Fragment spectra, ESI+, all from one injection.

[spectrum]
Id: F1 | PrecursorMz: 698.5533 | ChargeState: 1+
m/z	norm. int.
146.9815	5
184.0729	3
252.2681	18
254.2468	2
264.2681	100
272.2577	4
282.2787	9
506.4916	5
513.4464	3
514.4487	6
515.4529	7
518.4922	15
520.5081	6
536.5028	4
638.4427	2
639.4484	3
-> hexosylceramide; HexCer 18:1;O2/16:1; C40H75NO8; [M+H]+. Double-bond positions are not determined. It comes off at 13.6 min.
Peaks:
  252.2681 = C17H34N+
  264.2681 = C18H34N+
  282.2787 = C18H36NO+
  506.4916 = C33H64NO2+
  518.4922 = C34H64NO2+
  520.5081 = C34H66NO2+
  536.5028 = C34H66NO3+

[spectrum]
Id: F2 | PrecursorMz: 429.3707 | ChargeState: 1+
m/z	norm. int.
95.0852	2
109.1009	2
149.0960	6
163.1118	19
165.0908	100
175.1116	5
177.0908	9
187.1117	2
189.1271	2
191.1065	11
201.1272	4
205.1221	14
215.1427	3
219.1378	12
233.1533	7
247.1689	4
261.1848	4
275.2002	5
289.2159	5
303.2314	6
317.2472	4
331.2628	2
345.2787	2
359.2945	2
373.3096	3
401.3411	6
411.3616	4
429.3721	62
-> Ion formula C29H49O2+; adduct and structure open. (p = 0.99). It comes off at 15.5 min.
Peaks:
  149.0960 = C10H13O+
  163.1118 = C11H15O+
  165.0908 = C10H13O2+
  175.1116 = C12H15O+
  177.0908 = C11H13O2+
  191.1065 = C12H15O2+
  205.1221 = C13H17O2+
  219.1378 = C14H19O2+
  233.1533 = C15H21O2+
  247.1689 = C16H23O2+
  275.2002 = C18H27O2+
  289.2159 = C19H29O2+
  303.2314 = C20H31O2+
  401.3411 = C27H45O2+ loss of C2H4
  411.3616 = C29H47O+ loss of H2O
  429.3721 = C29H49O2+ precursor

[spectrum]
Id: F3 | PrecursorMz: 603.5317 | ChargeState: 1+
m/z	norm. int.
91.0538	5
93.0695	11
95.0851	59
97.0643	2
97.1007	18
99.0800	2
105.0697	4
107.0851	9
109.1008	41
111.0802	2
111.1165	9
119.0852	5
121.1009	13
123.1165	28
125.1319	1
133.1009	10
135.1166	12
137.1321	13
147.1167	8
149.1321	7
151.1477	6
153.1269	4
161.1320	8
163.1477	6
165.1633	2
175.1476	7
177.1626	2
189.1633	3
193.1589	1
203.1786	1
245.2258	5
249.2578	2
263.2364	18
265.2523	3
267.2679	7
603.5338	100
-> Ion C39H71O4+, likely [M+H-H2O]+ of C39H72O5; structure open. (p = 0.92). It comes off at 16.9 min.
Peaks:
  91.0538 = C7H7+
  93.0695 = C7H9+
  95.0851 = C7H11+
  97.1007 = C7H13+
  105.0697 = C8H9+
  107.0851 = C8H11+
  109.1008 = C8H13+
  111.1165 = C8H15+
  119.0852 = C9H11+
  121.1009 = C9H13+
  123.1165 = C9H15+
  133.1009 = C10H13+
  135.1166 = C10H15+
  137.1321 = C10H17+
  147.1167 = C11H15+
  149.1321 = C11H17+
  151.1477 = C11H19+
  153.1269 = C10H17O+
  161.1320 = C12H17+
  163.1477 = C12H19+
  175.1476 = C13H19+
  189.1633 = C14H21+
  245.2258 = C18H29+
  263.2364 = C18H31O+
  265.2523 = C18H33O+
  267.2679 = C18H35O+
  603.5338 = C39H71O4+ precursor

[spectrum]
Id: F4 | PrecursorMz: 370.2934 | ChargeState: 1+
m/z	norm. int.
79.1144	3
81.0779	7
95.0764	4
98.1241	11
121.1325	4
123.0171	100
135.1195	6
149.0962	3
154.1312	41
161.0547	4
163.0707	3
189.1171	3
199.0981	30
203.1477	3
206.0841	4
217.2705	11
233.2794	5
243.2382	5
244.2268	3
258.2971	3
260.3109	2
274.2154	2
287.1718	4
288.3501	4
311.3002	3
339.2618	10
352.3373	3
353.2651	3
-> No annotation. It comes off at 14.8 min.

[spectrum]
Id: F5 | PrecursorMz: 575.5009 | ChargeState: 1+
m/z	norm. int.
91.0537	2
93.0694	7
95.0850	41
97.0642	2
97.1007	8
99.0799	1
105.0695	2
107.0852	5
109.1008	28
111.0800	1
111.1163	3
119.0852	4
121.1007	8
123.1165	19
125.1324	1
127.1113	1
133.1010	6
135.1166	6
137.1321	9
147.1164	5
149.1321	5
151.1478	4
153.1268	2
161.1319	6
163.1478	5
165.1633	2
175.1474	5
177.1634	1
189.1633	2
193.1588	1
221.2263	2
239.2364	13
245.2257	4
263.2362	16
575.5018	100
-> Ion formula C37H67O4+; adduct and structure open. Class: Glycerolipids. (p = 0.99). It comes off at 15.0 min.
Peaks:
  91.0537 = C7H7+
  93.0694 = C7H9+
  95.0850 = C7H11+
  97.1007 = C7H13+
  105.0695 = C8H9+
  107.0852 = C8H11+
  109.1008 = C8H13+
  111.1163 = C8H15+
  119.0852 = C9H11+
  121.1007 = C9H13+
  123.1165 = C9H15+
  133.1010 = C10H13+
  135.1166 = C10H15+
  137.1321 = C10H17+
  147.1164 = C11H15+
  149.1321 = C11H17+
  151.1478 = C11H19+
  153.1268 = C10H17O+
  161.1319 = C12H17+
  163.1478 = C12H19+
  165.1633 = C12H21+
  175.1474 = C13H19+
  189.1633 = C14H21+
  221.2263 = C16H29+
  239.2364 = C16H31O+
  245.2257 = C18H29+
  263.2362 = C18H31O+
  575.5018 = C37H67O4+ precursor

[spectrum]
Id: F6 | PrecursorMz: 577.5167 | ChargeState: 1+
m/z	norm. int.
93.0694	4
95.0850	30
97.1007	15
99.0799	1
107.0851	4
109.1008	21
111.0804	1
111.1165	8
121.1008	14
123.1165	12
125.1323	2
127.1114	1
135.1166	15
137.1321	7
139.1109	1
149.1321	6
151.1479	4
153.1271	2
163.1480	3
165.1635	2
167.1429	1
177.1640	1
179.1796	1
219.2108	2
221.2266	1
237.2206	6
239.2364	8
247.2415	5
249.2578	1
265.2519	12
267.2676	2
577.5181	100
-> Ion formula C37H69O4+; adduct and structure open. Class: Glycerolipids. (p = 1.00). It comes off at 16.6 min.
Peaks:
  93.0694 = C7H9+
  95.0850 = C7H11+
  97.1007 = C7H13+
  99.0799 = C6H11O+
  107.0851 = C8H11+
  109.1008 = C8H13+
  111.1165 = C8H15+
  121.1008 = C9H13+
  123.1165 = C9H15+
  125.1323 = C9H17+
  135.1166 = C10H15+
  137.1321 = C10H17+
  149.1321 = C11H17+
  151.1479 = C11H19+
  153.1271 = C10H17O+
  163.1480 = C12H19+
  165.1635 = C12H21+
  167.1429 = C11H19O+
  219.2108 = C16H27+
  221.2266 = C16H29+
  237.2206 = C16H29O+
  239.2364 = C16H31O+
  247.2415 = C18H31+
  265.2519 = C18H33O+
  267.2676 = C18H35O+
  577.5181 = C37H69O4+ precursor

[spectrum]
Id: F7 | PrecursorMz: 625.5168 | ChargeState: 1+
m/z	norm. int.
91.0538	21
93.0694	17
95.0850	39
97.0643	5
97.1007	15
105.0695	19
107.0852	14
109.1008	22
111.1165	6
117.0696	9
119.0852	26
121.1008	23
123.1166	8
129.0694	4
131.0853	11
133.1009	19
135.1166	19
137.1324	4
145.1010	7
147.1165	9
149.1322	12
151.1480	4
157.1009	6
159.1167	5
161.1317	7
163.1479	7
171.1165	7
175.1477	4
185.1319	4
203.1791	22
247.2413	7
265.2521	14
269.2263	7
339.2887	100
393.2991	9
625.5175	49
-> Ion C41H69O4+, likely [M+H-H2O]+ of C41H70O5; structure open. Class: Glycerolipids. (p = 0.98). It comes off at 15.3 min.
Peaks:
  91.0538 = C7H7+
  93.0694 = C7H9+
  95.0850 = C7H11+
  97.0643 = C6H9O+
  97.1007 = C7H13+
  105.0695 = C8H9+
  107.0852 = C8H11+
  109.1008 = C8H13+
  111.1165 = C8H15+
  117.0696 = C9H9+
  119.0852 = C9H11+
  121.1008 = C9H13+
  123.1166 = C9H15+
  131.0853 = C10H11+
  133.1009 = C10H13+
  135.1166 = C10H15+
  137.1324 = C10H17+
  145.1010 = C11H13+
  147.1165 = C11H15+
  149.1322 = C11H17+
  157.1009 = C12H13+
  159.1167 = C12H15+
  161.1317 = C12H17+
  163.1479 = C12H19+
  171.1165 = C13H15+
  175.1477 = C13H19+
  185.1319 = C14H17+
  203.1791 = C15H23+
  247.2413 = C18H31+
  265.2521 = C18H33O+
  269.2263 = C20H29+
  339.2887 = C21H39O3+
  393.2991 = C24H41O4+
  625.5175 = C41H69O4+ precursor

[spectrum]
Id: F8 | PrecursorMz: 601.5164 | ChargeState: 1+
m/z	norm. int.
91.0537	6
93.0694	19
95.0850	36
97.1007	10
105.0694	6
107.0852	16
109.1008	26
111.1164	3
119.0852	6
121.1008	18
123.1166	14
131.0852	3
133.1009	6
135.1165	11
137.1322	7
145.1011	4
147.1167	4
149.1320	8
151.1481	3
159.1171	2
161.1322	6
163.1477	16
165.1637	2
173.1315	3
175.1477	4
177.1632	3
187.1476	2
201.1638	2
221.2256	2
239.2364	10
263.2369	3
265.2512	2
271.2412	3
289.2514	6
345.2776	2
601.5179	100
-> Ion C39H69O4+, likely [M+H-H2O]+ of C39H70O5; structure open. (p = 0.96). It comes off at 15.6 min.
Peaks:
  91.0537 = C7H7+
  93.0694 = C7H9+
  95.0850 = C7H11+
  97.1007 = C7H13+
  105.0694 = C8H9+
  107.0852 = C8H11+
  109.1008 = C8H13+
  111.1164 = C8H15+
  119.0852 = C9H11+
  121.1008 = C9H13+
  123.1166 = C9H15+
  131.0852 = C10H11+
  133.1009 = C10H13+
  135.1165 = C10H15+
  137.1322 = C10H17+
  145.1011 = C11H13+
  147.1167 = C11H15+
  149.1320 = C11H17+
  151.1481 = C11H19+
  159.1171 = C12H15+
  161.1322 = C12H17+
  163.1477 = C12H19+
  165.1637 = C12H21+
  173.1315 = C13H17+
  175.1477 = C13H19+
  177.1632 = C13H21+
  187.1476 = C14H19+
  201.1638 = C15H21+
  221.2256 = C16H29+
  239.2364 = C16H31O+
  263.2369 = C18H31O+
  265.2512 = C18H33O+
  271.2412 = C20H31+
  289.2514 = C20H33O+
  345.2776 = C23H37O2+
  601.5179 = C39H69O4+ precursor

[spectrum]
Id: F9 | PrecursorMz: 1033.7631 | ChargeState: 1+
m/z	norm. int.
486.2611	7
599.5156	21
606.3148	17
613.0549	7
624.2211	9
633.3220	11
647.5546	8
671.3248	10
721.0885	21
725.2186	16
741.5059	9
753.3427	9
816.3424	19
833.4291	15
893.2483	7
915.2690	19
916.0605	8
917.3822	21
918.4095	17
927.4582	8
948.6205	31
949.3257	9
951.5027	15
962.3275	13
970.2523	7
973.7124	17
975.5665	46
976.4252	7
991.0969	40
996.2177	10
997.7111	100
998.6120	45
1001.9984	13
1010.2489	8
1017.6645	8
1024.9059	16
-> No annotation. It comes off at 11.1 min.

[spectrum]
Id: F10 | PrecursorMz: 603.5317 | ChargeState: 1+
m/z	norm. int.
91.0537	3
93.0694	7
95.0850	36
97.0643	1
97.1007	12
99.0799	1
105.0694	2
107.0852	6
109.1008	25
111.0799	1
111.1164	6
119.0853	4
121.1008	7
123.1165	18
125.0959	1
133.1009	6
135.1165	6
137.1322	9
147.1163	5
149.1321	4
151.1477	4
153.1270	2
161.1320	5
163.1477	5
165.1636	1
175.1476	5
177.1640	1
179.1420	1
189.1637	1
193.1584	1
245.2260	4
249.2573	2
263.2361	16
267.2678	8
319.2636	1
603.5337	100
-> Ion C39H71O4+, likely [M+H-H2O]+ of C39H72O5; structure open. (p = 0.92). It comes off at 17.1 min.
Peaks:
  91.0537 = C7H7+
  93.0694 = C7H9+
  95.0850 = C7H11+
  97.1007 = C7H13+
  105.0694 = C8H9+
  107.0852 = C8H11+
  109.1008 = C8H13+
  111.1164 = C8H15+
  119.0853 = C9H11+
  121.1008 = C9H13+
  123.1165 = C9H15+
  133.1009 = C10H13+
  135.1165 = C10H15+
  137.1322 = C10H17+
  147.1163 = C11H15+
  149.1321 = C11H17+
  151.1477 = C11H19+
  153.1270 = C10H17O+
  161.1320 = C12H17+
  163.1477 = C12H19+
  175.1476 = C13H19+
  245.2260 = C18H29+
  249.2573 = C18H33+
  263.2361 = C18H31O+
  267.2678 = C18H35O+
  603.5337 = C39H71O4+ precursor

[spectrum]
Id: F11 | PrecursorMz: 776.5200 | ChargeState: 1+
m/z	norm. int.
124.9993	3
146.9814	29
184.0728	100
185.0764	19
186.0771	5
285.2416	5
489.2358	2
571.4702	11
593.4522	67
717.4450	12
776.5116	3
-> Ion formula C42H76NNaO8P+; adduct and structure open. (p = 0.93). It comes off at 16.3 min.
Peaks:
  146.9814 = C2H5NaO4P+
  285.2416 = C17H33O3+
  717.4450 = C39H67NaO8P+ loss of C3H9N
  776.5116 = C42H76NNaO8P+ precursor

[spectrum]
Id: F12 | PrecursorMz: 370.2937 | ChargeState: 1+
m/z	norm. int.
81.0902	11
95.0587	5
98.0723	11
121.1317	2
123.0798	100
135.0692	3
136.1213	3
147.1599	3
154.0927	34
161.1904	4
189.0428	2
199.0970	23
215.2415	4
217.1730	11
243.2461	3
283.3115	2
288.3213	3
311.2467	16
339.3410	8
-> Ion formula C21H40NO4+; adduct and structure open. (p = 0.96). It comes off at 12.9 min.
Peaks:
  123.0798 = C8H11O+

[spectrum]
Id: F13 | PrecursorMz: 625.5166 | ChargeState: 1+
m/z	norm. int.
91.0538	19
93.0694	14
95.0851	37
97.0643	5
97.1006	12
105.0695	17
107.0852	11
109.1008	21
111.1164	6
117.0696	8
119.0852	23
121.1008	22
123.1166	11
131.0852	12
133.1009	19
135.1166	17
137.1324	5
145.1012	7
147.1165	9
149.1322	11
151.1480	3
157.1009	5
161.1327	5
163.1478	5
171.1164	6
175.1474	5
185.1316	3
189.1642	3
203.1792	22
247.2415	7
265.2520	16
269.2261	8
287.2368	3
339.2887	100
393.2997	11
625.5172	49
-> Ion C41H69O4+, likely [M+H-H2O]+ of C41H70O5; structure open. Class: Glycerolipids. (p = 0.98). It comes off at 15.1 min.
Peaks:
  91.0538 = C7H7+
  93.0694 = C7H9+
  95.0851 = C7H11+
  97.0643 = C6H9O+
  97.1006 = C7H13+
  105.0695 = C8H9+
  107.0852 = C8H11+
  109.1008 = C8H13+
  111.1164 = C8H15+
  117.0696 = C9H9+
  119.0852 = C9H11+
  121.1008 = C9H13+
  123.1166 = C9H15+
  131.0852 = C10H11+
  133.1009 = C10H13+
  135.1166 = C10H15+
  137.1324 = C10H17+
  145.1012 = C11H13+
  147.1165 = C11H15+
  149.1322 = C11H17+
  157.1009 = C12H13+
  161.1327 = C12H17+
  163.1478 = C12H19+
  171.1164 = C13H15+
  175.1474 = C13H19+
  203.1792 = C15H23+
  247.2415 = C18H31+
  265.2520 = C18H33O+
  269.2261 = C20H29+
  339.2887 = C21H39O3+
  393.2997 = C24H41O4+
  625.5172 = C41H69O4+ precursor

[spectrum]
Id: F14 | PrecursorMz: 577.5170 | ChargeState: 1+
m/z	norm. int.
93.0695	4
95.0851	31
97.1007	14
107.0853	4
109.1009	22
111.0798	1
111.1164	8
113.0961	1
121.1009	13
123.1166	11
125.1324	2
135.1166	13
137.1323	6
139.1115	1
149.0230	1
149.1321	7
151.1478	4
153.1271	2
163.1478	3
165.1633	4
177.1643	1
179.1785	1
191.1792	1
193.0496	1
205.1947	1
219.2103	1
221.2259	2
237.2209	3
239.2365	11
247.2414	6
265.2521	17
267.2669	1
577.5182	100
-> Ion formula C37H69O4+; adduct and structure open. (p = 1.00). It comes off at 16.4 min.
Peaks:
  93.0695 = C7H9+
  95.0851 = C7H11+
  97.1007 = C7H13+
  107.0853 = C8H11+
  109.1009 = C8H13+
  111.1164 = C8H15+
  121.1009 = C9H13+
  123.1166 = C9H15+
  125.1324 = C9H17+
  135.1166 = C10H15+
  137.1323 = C10H17+
  149.1321 = C11H17+
  151.1478 = C11H19+
  153.1271 = C10H17O+
  163.1478 = C12H19+
  165.1633 = C12H21+
  221.2259 = C16H29+
  237.2209 = C16H29O+
  239.2365 = C16H31O+
  247.2414 = C18H31+
  265.2521 = C18H33O+
  577.5182 = C37H69O4+ precursor

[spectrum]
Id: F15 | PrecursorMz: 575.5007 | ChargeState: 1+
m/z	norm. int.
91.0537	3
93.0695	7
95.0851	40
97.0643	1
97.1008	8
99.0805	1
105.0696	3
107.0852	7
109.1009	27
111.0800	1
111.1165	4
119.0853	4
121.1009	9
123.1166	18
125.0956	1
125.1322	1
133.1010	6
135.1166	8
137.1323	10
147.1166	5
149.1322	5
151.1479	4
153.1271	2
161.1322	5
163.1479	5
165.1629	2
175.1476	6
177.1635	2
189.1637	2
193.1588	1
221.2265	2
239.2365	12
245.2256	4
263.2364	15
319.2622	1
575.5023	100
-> Ion formula C37H67O4+; adduct and structure open. (p = 0.99). It comes off at 14.8 min.
Peaks:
  91.0537 = C7H7+
  93.0695 = C7H9+
  95.0851 = C7H11+
  97.1008 = C7H13+
  105.0696 = C8H9+
  107.0852 = C8H11+
  109.1009 = C8H13+
  111.1165 = C8H15+
  119.0853 = C9H11+
  121.1009 = C9H13+
  123.1166 = C9H15+
  133.1010 = C10H13+
  135.1166 = C10H15+
  137.1323 = C10H17+
  147.1166 = C11H15+
  149.1322 = C11H17+
  151.1479 = C11H19+
  153.1271 = C10H17O+
  161.1322 = C12H17+
  163.1479 = C12H19+
  175.1476 = C13H19+
  177.1635 = C13H21+
  189.1637 = C14H21+
  221.2265 = C16H29+
  239.2365 = C16H31O+
  245.2256 = C18H29+
  263.2364 = C18H31O+
  575.5023 = C37H67O4+ precursor

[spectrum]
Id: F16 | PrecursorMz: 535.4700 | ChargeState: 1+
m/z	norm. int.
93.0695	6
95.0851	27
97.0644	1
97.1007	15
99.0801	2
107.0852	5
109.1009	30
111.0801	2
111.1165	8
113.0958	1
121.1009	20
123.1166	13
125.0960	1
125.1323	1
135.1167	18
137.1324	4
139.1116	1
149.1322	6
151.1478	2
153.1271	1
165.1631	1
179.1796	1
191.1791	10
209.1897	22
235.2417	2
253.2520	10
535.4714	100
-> Ion formula C34H63O4+; adduct and structure open. (p = 0.95). It comes off at 13.5 min.
Peaks:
  93.0695 = C7H9+
  95.0851 = C7H11+
  97.0644 = C6H9O+
  97.1007 = C7H13+
  99.0801 = C6H11O+
  107.0852 = C8H11+
  109.1009 = C8H13+
  111.0801 = C7H11O+
  111.1165 = C8H15+
  121.1009 = C9H13+
  123.1166 = C9H15+
  125.0960 = C8H13O+
  125.1323 = C9H17+
  135.1167 = C10H15+
  137.1324 = C10H17+
  139.1116 = C9H15O+
  149.1322 = C11H17+
  151.1478 = C11H19+
  153.1271 = C10H17O+
  191.1791 = C14H23+
  209.1897 = C14H25O+
  235.2417 = C17H31+
  253.2520 = C17H33O+
  535.4714 = C34H63O4+ precursor

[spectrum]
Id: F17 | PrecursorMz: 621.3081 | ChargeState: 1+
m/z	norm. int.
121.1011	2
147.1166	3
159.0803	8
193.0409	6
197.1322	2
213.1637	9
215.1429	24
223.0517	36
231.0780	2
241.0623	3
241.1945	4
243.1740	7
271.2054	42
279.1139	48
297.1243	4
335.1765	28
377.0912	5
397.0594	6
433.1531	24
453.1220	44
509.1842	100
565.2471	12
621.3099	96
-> Ion C33H51O7P2+, likely [M+H]+ of C33H50O7P2; structure open. (p = 0.96). It comes off at 11.9 min.
Peaks:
  159.0803 = C11H11O+
  213.1637 = C16H21+
  215.1429 = C15H19O+
  223.0517 = C11H12O3P+
  243.1740 = C17H23O+
  271.2054 = C19H27O+
  279.1139 = C15H20O3P+
  297.1243 = C15H22O4P+
  335.1765 = C19H28O3P+
  377.0912 = C15H23O7P2+
  397.0594 = C17H19O7P2+
  433.1531 = C19H31O7P2+
  453.1220 = C21H27O7P2+
  509.1842 = C25H35O7P2+
  565.2471 = C29H43O7P2+ loss of C4H8
  621.3099 = C33H51O7P2+ precursor
Structure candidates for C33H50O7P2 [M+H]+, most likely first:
  CC(C)(C)c1ccc(OP2OCC3(CO2)COP(=O)(Oc2ccc(C(C)(C)C)cc2C(C)(C)C)OC3)c(C(C)(C)C)c1: 30%
  CC(C)(C)c1ccc(OP2(=O)OCC3(CO2)COP(=O)(c2ccc(C(C)(C)C)cc2C(C)(C)C)OC3)c(C(C)(C)C)c1 (in silico): 4%
  not listed: 66%

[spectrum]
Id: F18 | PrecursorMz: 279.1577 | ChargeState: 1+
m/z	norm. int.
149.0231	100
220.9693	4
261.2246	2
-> Ion C16H23O4+, likely [M+H]+ of C16H22O4; structure open. (p = 0.90). It comes off at 14.3 min.
Peaks:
  149.0231 = C8H5O3+
Structure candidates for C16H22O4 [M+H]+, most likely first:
  Diisobutyl phthalate, CC(C)COC(=O)c1ccccc1C(=O)OCC(C)C: 29%
  Dibutyl phthalate, CCCCOC(=O)c1ccccc1C(=O)OCCCC: 7%
  Octyl hydrogen phthalate, CCCCCCCCOC(=O)c1ccccc1C(=O)O: 6%
  not listed: 58%

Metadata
Source: Homo sapiens
MS platform: LTQ Velos ETD
Preparation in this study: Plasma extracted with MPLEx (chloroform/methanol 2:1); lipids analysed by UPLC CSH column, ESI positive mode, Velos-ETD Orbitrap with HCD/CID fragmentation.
Material: blood plasma
Clinical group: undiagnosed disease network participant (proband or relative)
Method: LC-MS/MS lipidomics, positive mode
Title: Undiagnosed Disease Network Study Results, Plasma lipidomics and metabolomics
